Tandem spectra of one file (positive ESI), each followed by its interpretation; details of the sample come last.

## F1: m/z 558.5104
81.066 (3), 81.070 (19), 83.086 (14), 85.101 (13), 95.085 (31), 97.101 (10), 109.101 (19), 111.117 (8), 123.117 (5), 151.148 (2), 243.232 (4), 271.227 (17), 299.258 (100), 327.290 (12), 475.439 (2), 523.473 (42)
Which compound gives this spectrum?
Lipid: DG 15:0_15:0 (C33H64O5, [M+NH4]+). The spectrum gives chain length, not branching or attachment site. Elutes at 359 s.
Assigned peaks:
81.070 = C6H9+
83.086 = C6H11+
85.101 = C6H13+
95.085 = C7H11+
97.101 = C7H13+
109.101 = C8H13+
111.117 = C8H15+
123.117 = C9H15+
271.227 = C16H31O3+
299.258 = C18H35O3+
327.290 = C20H39O3+
523.473 = C33H63O4+ (loss of H2O + NH3)

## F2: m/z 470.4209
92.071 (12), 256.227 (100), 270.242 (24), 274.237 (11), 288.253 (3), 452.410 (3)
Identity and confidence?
Composition C28H56NO4+; not identified further. Likely class: Fatty Acyls. Elutes at 364 s.
Assigned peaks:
92.071 = C3H10NO2+
256.227 = C15H30NO2+
270.242 = C16H32NO2+
274.237 = C15H32NO3+

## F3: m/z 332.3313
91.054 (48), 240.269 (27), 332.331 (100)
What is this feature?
Composition C23H42N+; not identified further. Likely class: Benzene and substituted derivatives. Elutes at 369 s.
Assigned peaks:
91.054 = C7H7+
240.269 = C16H34N+ (loss of C7H8)
332.331 = C23H42N+ precursor

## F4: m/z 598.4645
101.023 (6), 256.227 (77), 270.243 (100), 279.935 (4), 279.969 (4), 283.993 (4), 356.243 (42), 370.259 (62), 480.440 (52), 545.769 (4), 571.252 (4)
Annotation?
No confident match or formula. Elutes at 373 s.

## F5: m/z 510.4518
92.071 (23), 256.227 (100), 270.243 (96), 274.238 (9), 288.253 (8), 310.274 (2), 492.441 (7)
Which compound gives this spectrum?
Tentative composition C31H60NO4+. Elutes at 375 s.
Assigned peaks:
92.071 = C3H10NO2+
256.227 = C15H30NO2+
270.243 = C16H32NO2+
274.238 = C15H32NO3+
288.253 = C16H34NO3+
492.441 = C31H58NO3+ (loss of H2O)

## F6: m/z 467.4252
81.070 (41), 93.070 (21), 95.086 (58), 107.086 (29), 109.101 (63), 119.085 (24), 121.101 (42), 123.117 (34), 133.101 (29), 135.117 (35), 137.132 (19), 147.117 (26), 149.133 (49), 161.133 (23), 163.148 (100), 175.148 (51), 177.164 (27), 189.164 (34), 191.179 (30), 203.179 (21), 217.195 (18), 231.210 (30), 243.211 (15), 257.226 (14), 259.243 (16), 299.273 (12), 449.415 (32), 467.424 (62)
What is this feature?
Composition C33H55O+; not identified further. Elutes at 376 s.
Assigned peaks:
81.070 = C6H9+
93.070 = C7H9+
95.086 = C7H11+
107.086 = C8H11+
109.101 = C8H13+
119.085 = C9H11+
121.101 = C9H13+
123.117 = C9H15+
133.101 = C10H13+
135.117 = C10H15+
137.132 = C10H17+
147.117 = C11H15+
149.133 = C11H17+
161.133 = C12H17+
163.148 = C12H19+
175.148 = C13H19+
177.164 = C13H21+
189.164 = C14H21+
191.179 = C14H23+
203.179 = C15H23+
217.195 = C16H25+
243.211 = C18H27+
257.226 = C19H29+
259.243 = C19H31+
299.273 = C22H35+
449.415 = C33H53+ (loss of H2O)
467.424 = C33H55O+ precursor

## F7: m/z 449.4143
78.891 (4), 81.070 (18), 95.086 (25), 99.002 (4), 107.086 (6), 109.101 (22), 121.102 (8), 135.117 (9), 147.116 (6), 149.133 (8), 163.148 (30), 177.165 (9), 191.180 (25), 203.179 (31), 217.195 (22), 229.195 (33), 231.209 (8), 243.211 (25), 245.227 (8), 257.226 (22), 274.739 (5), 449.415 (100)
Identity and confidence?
Composition C33H53+; not identified further. This ion alone may not settle the call. Elutes at 377 s.
Assigned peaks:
81.070 = C6H9+
95.086 = C7H11+
107.086 = C8H11+
109.101 = C8H13+
121.102 = C9H13+
135.117 = C10H15+
147.116 = C11H15+
149.133 = C11H17+
163.148 = C12H19+
177.165 = C13H21+
191.180 = C14H23+
203.179 = C15H23+
217.195 = C16H25+
229.195 = C17H25+
243.211 = C18H27+
245.227 = C18H29+
257.226 = C19H29+
449.415 = C33H53+ precursor

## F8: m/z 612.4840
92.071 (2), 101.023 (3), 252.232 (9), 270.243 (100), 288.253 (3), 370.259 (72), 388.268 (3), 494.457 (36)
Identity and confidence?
Composition C35H66NO7+; not identified further. Elutes at 379 s.
Assigned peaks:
252.232 = C16H30NO+
270.243 = C16H32NO2+
370.259 = C20H36NO5+
494.457 = C31H60NO3+

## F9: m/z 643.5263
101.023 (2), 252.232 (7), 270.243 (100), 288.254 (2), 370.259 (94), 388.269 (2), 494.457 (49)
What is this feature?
Likely formula C36H67NO7 ([M+NH4]+, ion C36H71N2O7+). Likely class: Fatty Acyls. Elutes at 380 s.
Structure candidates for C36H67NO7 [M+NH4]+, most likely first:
CCCCCCCCCCCCCCCC(=O)OCC(COC(=O)CCC(=O)O)NC(=O)CCCCCCCCCCCC (in silico) 13%
not listed 87%
Assigned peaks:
252.232 = C16H30NO+
270.243 = C16H32NO2+
370.259 = C20H36NO5+
494.457 = C31H60NO3+

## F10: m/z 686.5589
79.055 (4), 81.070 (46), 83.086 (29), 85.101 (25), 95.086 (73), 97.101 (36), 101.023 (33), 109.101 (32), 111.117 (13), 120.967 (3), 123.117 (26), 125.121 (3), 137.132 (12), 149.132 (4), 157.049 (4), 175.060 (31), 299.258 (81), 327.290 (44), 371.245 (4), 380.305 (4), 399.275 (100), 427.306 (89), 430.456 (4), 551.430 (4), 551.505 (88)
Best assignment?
Likely formula C39H72O8 ([M+NH4]+, ion C39H76NO8+). Likely class: Glycerolipids. Elutes at 380 s.
Assigned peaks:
81.070 = C6H9+
83.086 = C6H11+
85.101 = C6H13+
95.086 = C7H11+
97.101 = C7H13+
101.023 = C4H5O3+
109.101 = C8H13+
111.117 = C8H15+
123.117 = C9H15+
137.132 = C10H17+
175.060 = C7H11O5+
299.258 = C18H35O3+
327.290 = C20H39O3+
399.275 = C22H39O6+
427.306 = C24H43O6+
551.505 = C35H67O4+

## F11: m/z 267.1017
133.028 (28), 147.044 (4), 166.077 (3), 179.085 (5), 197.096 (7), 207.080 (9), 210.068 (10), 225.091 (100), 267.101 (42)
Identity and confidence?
Composition C17H15O3+; not identified further. Elutes at 383 s.
Assigned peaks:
133.028 = C8H5O2+
147.044 = C9H7O2+
179.085 = C14H11+ (loss of C3H4O3)
197.096 = C14H13O+ (loss of C3H2O2)
207.080 = C15H11O+ (loss of C2H4O2)
210.068 = C14H10O2+•
225.091 = C15H13O2+ (loss of C2H2O)
267.101 = C17H15O3+ precursor

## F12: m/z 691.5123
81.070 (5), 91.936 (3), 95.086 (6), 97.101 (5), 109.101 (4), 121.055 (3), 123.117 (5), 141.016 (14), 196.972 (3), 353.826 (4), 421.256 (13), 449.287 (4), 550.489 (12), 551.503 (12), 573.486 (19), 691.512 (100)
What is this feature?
Tentative composition C39H72NaO8+. Elutes at 383 s.
Assigned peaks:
81.070 = C6H9+
95.086 = C7H11+
97.101 = C7H13+
109.101 = C8H13+
123.117 = C9H15+
141.016 = C4H6NaO4+
421.256 = C22H38NaO6+
449.287 = C24H42NaO6+
573.486 = C35H66NaO4+
691.512 = C39H72NaO8+ precursor

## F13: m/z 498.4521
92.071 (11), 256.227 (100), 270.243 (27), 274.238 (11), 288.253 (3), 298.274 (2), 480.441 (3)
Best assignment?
Composition C30H60NO4+; not identified further. Likely class: Fatty Acyls. Elutes at 383 s.
Assigned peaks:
92.071 = C3H10NO2+
256.227 = C15H30NO2+
270.243 = C16H32NO2+
274.238 = C15H32NO3+

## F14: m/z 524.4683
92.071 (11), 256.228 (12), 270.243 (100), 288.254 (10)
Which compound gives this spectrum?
Tentative composition C32H62NO4+. Elutes at 384 s.
Assigned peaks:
92.071 = C3H10NO2+
256.228 = C15H30NO2+
270.243 = C16H32NO2+
288.254 = C16H34NO3+

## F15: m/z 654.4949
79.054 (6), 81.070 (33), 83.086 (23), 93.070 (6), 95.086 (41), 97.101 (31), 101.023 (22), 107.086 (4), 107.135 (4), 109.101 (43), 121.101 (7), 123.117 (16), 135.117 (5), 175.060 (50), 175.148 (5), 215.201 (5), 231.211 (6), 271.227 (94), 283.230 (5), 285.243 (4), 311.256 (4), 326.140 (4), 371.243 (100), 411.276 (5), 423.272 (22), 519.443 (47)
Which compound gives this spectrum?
Composition C37H68NO8+; not identified further. Likely class: Glycerolipids. Elutes at 389 s.
Assigned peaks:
79.054 = C6H7+
81.070 = C6H9+
83.086 = C6H11+
93.070 = C7H9+
95.086 = C7H11+
97.101 = C7H13+
101.023 = C4H5O3+
107.086 = C8H11+
109.101 = C8H13+
121.101 = C9H13+
123.117 = C9H15+
135.117 = C10H15+
175.060 = C7H11O5+
175.148 = C13H19+
215.201 = C13H27O2+
231.211 = C17H27+
271.227 = C16H31O3+
371.243 = C20H35O6+

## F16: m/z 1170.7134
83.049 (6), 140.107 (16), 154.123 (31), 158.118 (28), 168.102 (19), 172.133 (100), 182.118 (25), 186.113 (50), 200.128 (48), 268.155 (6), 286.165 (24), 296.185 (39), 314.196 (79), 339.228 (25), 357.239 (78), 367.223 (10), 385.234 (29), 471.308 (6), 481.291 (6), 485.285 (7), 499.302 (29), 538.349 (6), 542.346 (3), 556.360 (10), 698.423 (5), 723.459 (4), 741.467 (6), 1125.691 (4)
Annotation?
Likely formula C57H96N6O18 ([M+NH4]+, ion C57H100N7O18+). Elutes at 398 s.
Structure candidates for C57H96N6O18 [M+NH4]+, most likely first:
Cereulide, CC(C)CC1OC(=O)C(C(C)C)N=C(O)C(C(C)C)OC(=O)C(C)N=C(O)C(CC(C)C)OC(=O)C(C(C)C)N=C(O)C(C(C)C)OC(=O)C(C)N=C(O)C(CC(C)C)OC(=O)C(C(C)C)N=C(O)C(C(C)C)OC(=O)C(C)N=C1O 30%
not listed 70%
Assigned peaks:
83.049 = C5H7O+
140.107 = C8H14NO+
154.123 = C9H16NO+
158.118 = C8H16NO2+
168.102 = C9H14NO2+
172.133 = C9H18NO2+
182.118 = C10H16NO2+
186.113 = C9H16NO3+
200.128 = C10H18NO3+
268.155 = C14H22NO4+
286.165 = C14H24NO5+
296.185 = C16H26NO4+
314.196 = C16H28NO5+
367.223 = C19H31N2O5+

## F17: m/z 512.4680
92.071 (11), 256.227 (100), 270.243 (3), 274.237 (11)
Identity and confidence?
Composition C31H62NO4+; not identified further. Elutes at 403 s.
Assigned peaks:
92.071 = C3H10NO2+
256.227 = C15H30NO2+
274.237 = C15H32NO3+

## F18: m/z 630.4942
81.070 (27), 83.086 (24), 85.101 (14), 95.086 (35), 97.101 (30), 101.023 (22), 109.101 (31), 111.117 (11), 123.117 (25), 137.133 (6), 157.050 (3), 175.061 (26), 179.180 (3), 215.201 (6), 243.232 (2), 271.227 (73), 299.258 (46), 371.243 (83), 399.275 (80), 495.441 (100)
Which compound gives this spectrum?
Likely formula C35H64O8 ([M+NH4]+, ion C35H68NO8+). Likely class: Glycerolipids. Elutes at 406 s.
Assigned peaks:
81.070 = C6H9+
83.086 = C6H11+
85.101 = C6H13+
95.086 = C7H11+
97.101 = C7H13+
101.023 = C4H5O3+
109.101 = C8H13+
111.117 = C8H15+
123.117 = C9H15+
137.133 = C10H17+
175.061 = C7H11O5+
215.201 = C13H27O2+
271.227 = C16H31O3+
299.258 = C18H35O3+
371.243 = C20H35O6+
399.275 = C22H39O6+
495.441 = C31H59O4+

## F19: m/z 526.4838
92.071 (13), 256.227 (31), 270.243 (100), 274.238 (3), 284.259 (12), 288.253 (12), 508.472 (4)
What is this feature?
Composition C32H64NO4+; not identified further. Elutes at 410 s.
Assigned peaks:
92.071 = C3H10NO2+
256.227 = C15H30NO2+
270.243 = C16H32NO2+
284.259 = C17H34NO2+
288.253 = C16H34NO3+

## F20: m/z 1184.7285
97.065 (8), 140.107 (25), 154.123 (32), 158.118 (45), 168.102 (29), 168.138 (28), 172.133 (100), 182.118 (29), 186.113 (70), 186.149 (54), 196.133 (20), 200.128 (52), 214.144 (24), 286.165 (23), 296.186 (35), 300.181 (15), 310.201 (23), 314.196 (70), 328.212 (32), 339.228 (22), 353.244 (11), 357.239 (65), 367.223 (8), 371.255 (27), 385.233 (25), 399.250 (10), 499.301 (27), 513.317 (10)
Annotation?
Likely formula C58H98N6O18 ([M+NH4]+, ion C58H102N7O18+). Likely class: Peptidomimetics. Elutes at 414 s.
Structure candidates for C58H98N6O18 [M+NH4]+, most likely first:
CC(C)CC1NC(=O)C(C(C)C)OC(=O)C(C)NC(=O)C(CC(C)C)OC(=O)C(C(C)C)NC(=O)C(C(C)C)OC(=O)C(C)NC(=O)C(CC(C)C)OC(=O)C(C(C)C)NC(=O)C(C(C)C)OC(=O)C(C)NC(=O)C(CC(C)C)OC1=O 12%
CC(C)CC1OC(=O)C(C)NC(=O)C(CC(C)C)OC(=O)C(C(C)C)NC(=O)C(C(C)C)OC(=O)C(C)NC(=O)C(CC(C)C)OC(=O)C(C(C)C)NC(=O)C(C(C)C)OC(=O)C(C)NC(=O)C(CC(C)C)OC(=O)C(C(C)C)NC1=O 9%
Homocereulide, CCC(C)C1OC(=O)C(C)NC(=O)C(CC(C)C)OC(=O)C(C(C)C)NC(=O)C(C(C)C)OC(=O)C(C)NC(=O)C(CC(C)C)OC(=O)C(C(C)C)NC(=O)C(C(C)C)OC(=O)C(C)NC(=O)C(CC(C)C)OC(=O)C(C(C)C)NC1=O 4%
not listed 75%
Assigned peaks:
97.065 = C6H9O+
140.107 = C8H14NO+
154.123 = C9H16NO+
158.118 = C8H16NO2+
168.102 = C9H14NO2+
168.138 = C10H18NO+
172.133 = C9H18NO2+
182.118 = C10H16NO2+
186.113 = C9H16NO3+
186.149 = C10H20NO2+
196.133 = C11H18NO2+
200.128 = C10H18NO3+
214.144 = C11H20NO3+
286.165 = C14H24NO5+
296.186 = C16H26NO4+
300.181 = C15H26NO5+
310.201 = C17H28NO4+
314.196 = C16H28NO5+
328.212 = C17H30NO5+

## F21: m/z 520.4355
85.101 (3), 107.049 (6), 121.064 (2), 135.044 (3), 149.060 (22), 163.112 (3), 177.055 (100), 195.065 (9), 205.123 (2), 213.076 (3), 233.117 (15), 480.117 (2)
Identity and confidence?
Likely formula C32H54O4 ([M+NH4]+, ion C32H58NO4+). Elutes at 416 s.
Assigned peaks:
107.049 = C7H7O+
149.060 = C9H9O2+
177.055 = C10H9O3+
195.065 = C10H11O4+
233.117 = C14H17O3+

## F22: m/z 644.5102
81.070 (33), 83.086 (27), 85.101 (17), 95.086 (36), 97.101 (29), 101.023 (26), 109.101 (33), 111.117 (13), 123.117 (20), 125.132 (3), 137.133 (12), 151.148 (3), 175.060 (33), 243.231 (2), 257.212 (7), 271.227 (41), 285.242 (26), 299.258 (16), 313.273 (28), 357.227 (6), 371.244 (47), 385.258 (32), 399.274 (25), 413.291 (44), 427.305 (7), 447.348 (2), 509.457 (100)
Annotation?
Likely formula C36H66O8 ([M+NH4]+, ion C36H70NO8+). Likely class: Glycerolipids. Elutes at 422 s.
Assigned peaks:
81.070 = C6H9+
83.086 = C6H11+
85.101 = C6H13+
95.086 = C7H11+
97.101 = C7H13+
101.023 = C4H5O3+
109.101 = C8H13+
111.117 = C8H15+
123.117 = C9H15+
137.133 = C10H17+
175.060 = C7H11O5+
257.212 = C15H29O3+
271.227 = C16H31O3+
285.242 = C17H33O3+
299.258 = C18H35O3+
313.273 = C19H37O3+
357.227 = C19H33O6+
371.244 = C20H35O6+
385.258 = C21H37O6+
399.274 = C22H39O6+
413.291 = C23H41O6+
427.305 = C24H43O6+
509.457 = C32H61O4+

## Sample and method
Sample origin: Bacillus cereus
Acquired on: Q Exactive
Preparation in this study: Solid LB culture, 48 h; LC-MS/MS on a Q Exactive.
This injection: strain: AH187; medium: LB agar; time: 48 h; genotype: tasA mutant
Study: Baccereus
